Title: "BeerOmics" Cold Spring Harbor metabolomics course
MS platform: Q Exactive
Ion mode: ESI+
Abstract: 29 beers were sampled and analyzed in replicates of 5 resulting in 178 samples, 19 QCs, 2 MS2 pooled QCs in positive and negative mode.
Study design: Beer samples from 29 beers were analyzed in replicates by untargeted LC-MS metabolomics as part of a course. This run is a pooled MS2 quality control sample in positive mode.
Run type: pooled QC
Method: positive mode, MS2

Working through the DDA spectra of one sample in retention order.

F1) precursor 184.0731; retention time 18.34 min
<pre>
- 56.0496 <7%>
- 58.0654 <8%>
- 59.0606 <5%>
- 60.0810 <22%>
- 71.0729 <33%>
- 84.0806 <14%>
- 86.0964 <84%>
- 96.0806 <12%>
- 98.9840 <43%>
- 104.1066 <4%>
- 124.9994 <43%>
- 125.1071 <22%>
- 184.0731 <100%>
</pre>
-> The ion is C5H15NO4P+.
Fragment ions: 184.0731: C5H15NO4P+ precursor; 124.9994: C2H6O4P+; 104.1066: C5H14NO+; 98.9840: H4O4P+; 86.0964: C5H12N+; 84.0806: C5H10N+; 60.0810: C3H10N+; 58.0654: C3H8N+; 56.0496: C3H6N+

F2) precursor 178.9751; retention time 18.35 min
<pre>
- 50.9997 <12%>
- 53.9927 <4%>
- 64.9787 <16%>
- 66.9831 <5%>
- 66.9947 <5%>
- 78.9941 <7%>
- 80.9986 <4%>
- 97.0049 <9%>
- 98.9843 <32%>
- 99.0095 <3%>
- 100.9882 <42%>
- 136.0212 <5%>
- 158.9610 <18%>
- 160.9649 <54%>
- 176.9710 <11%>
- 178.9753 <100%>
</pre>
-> Unknown.

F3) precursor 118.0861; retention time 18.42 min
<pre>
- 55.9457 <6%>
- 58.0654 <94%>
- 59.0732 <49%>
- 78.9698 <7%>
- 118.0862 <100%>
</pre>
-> The ion is C5H12NO2+.
Fragment ions: 118.0862: C5H12NO2+ precursor; 58.0654: C3H8N+

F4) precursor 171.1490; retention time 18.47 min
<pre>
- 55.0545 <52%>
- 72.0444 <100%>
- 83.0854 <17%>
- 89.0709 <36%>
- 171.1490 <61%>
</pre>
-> C9H19N2O+; most likely C9H18N2O as [M+H]+. No structure assigned.
Structure candidates for C9H18N2O [M+H]+, most likely first: 3-Cyclohexyl-1,1-dimethylurea, CN(C)C(=O)NC1CCCCC1 26%; something else 74%
Fragment ions: 171.1490: C9H19N2O+ precursor; 89.0709: C3H9N2O+; 83.0854: C6H11+; 72.0444: C3H6NO+; 55.0545: C4H7+

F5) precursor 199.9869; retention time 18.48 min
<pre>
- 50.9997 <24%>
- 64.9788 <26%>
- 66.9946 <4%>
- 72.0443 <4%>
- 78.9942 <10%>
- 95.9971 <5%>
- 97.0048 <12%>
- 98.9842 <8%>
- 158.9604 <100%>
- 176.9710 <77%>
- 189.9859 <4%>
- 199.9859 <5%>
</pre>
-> Unknown.

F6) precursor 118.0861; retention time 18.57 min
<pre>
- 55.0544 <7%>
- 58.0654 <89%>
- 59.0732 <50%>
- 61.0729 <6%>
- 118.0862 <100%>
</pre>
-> The ion is C5H12NO2+.
Fragment ions: 118.0862: C5H12NO2+ precursor; 58.0654: C3H8N+; 55.0544: C4H7+

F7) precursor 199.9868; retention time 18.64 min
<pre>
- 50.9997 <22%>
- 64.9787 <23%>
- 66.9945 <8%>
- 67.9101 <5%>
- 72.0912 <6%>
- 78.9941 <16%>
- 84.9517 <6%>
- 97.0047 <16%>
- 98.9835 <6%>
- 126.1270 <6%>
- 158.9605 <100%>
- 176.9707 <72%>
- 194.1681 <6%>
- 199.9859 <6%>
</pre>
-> Not annotated.

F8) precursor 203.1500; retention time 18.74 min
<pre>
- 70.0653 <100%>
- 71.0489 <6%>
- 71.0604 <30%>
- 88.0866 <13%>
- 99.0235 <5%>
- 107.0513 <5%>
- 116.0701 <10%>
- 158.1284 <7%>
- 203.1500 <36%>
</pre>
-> [M+H]+ of C8H18N4O2: Symmetric dimethylarginine, CN=C(NC)NCCCC(N)C(=O)O.
Structure candidates for C8H18N4O2 [M+H]+, most likely first: Symmetric dimethylarginine, CN=C(NC)NCCCC(N)C(=O)O 91%; something else 9%
Fragment ions: 203.1500: C8H19N4O2+ precursor; 158.1284: C7H16N3O+; 116.0701: C5H10NO2+ (*CCCC(N)C(=O)O); 88.0866: C3H10N3+; 71.0604: C3H7N2+; 71.0489: C4H7O+; 70.0653: C4H8N+

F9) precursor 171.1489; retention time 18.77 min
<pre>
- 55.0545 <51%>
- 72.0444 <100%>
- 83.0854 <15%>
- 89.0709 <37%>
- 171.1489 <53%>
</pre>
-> C9H19N2O+; most likely C9H18N2O as [M+H]+. No structure assigned.
Structure candidates for C9H18N2O [M+H]+, most likely first: 3-Cyclohexyl-1,1-dimethylurea, CN(C)C(=O)NC1CCCCC1 26%; something else 74%
Fragment ions: 171.1489: C9H19N2O+ precursor; 89.0709: C3H9N2O+; 83.0854: C6H11+; 72.0444: C3H6NO+; 55.0545: C4H7+

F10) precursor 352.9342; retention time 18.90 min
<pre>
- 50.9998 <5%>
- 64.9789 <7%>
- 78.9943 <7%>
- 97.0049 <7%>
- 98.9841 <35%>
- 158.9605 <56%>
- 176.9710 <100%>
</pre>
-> Not annotated.

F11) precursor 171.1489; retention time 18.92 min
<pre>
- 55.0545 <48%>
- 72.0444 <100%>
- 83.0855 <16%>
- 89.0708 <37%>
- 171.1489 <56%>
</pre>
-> C9H19N2O+; most likely C9H18N2O as [M+H]+. No structure assigned.
Structure candidates for C9H18N2O [M+H]+, most likely first: 3-Cyclohexyl-1,1-dimethylurea, CN(C)C(=O)NC1CCCCC1 26%; something else 74%
Fragment ions: 171.1489: C9H19N2O+ precursor; 89.0708: C3H9N2O+; 83.0855: C6H11+; 72.0444: C3H6NO+; 55.0545: C4H7+

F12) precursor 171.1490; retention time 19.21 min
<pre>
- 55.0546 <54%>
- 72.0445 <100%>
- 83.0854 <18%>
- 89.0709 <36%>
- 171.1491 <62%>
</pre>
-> C9H19N2O+; most likely C9H18N2O as [M+H]+. No structure assigned.
Structure candidates for C9H18N2O [M+H]+, most likely first: 3-Cyclohexyl-1,1-dimethylurea, CN(C)C(=O)NC1CCCCC1 26%; something else 74%
Fragment ions: 171.1491: C9H19N2O+ precursor; 89.0709: C3H9N2O+; 83.0854: C6H11+; 72.0445: C3H6NO+; 55.0546: C4H7+
